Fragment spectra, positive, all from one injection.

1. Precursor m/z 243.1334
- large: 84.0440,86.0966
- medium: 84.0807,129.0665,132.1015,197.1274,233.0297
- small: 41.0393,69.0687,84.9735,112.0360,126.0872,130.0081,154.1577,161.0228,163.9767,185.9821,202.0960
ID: The ion is C11H19N2O4+. Class: Carboxylic acids and derivatives.

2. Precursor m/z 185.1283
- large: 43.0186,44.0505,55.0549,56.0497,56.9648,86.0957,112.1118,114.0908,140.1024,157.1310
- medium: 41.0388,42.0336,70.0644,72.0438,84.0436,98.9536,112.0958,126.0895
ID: Fragment formulas: 114.0908 C6H12NO+, 112.1118 C7H14N+, 86.0957 C5H12N+, 56.0497 C3H6N+, 55.0549 C4H7+, 43.0186 C2H3O+. The ion is C9H17N2O2+. Class: Carboxylic acids and derivatives.
Ranked candidates: Ala-Leu, CC(C)CC(NC(=O)C(C)N)C(=O)O as [M+H-H2O]+ 0.10 | 3-methyl-6-(2-methylpropyl)piperazine-2,5-dione, CC(C)CC1NC(=O)C(C)NC1=O as [M+H]+ 0.07 | something else 0.83

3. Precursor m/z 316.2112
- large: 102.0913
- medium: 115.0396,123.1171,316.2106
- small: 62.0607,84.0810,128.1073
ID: Ion C16H30NO5+, likely [M+H]+ of C16H29NO5; structure open. Class: Fatty Acyls.
Ranked candidates for C16H29NO5 [M+H]+: COC(=O)CCC(=O)OCCN1C(C)(C)CC(O)CC1(C)C 0.11 | CC1(C)CC(OC(=O)CCCC(=O)O)CC(C)(C)N1CCO (in silico) 0.03 | COC(=O)CCC(=O)OC1CC(C)(C)N(CCO)C(C)(C)C1 (in silico) 0.03 | something else 0.83

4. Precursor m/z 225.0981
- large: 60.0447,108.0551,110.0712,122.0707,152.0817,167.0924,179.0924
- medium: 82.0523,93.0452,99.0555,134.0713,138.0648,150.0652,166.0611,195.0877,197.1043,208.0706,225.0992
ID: The ion is C9H13N4O3+. Class: Carboxylic acids and derivatives.

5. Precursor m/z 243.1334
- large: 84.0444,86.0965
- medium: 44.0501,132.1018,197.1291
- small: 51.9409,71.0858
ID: The ion is C11H19N2O4+. Class: Carboxylic acids and derivatives.

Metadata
Organism: Homo sapiens
MS platform: 6545 Q-TOF LC/MS
Title: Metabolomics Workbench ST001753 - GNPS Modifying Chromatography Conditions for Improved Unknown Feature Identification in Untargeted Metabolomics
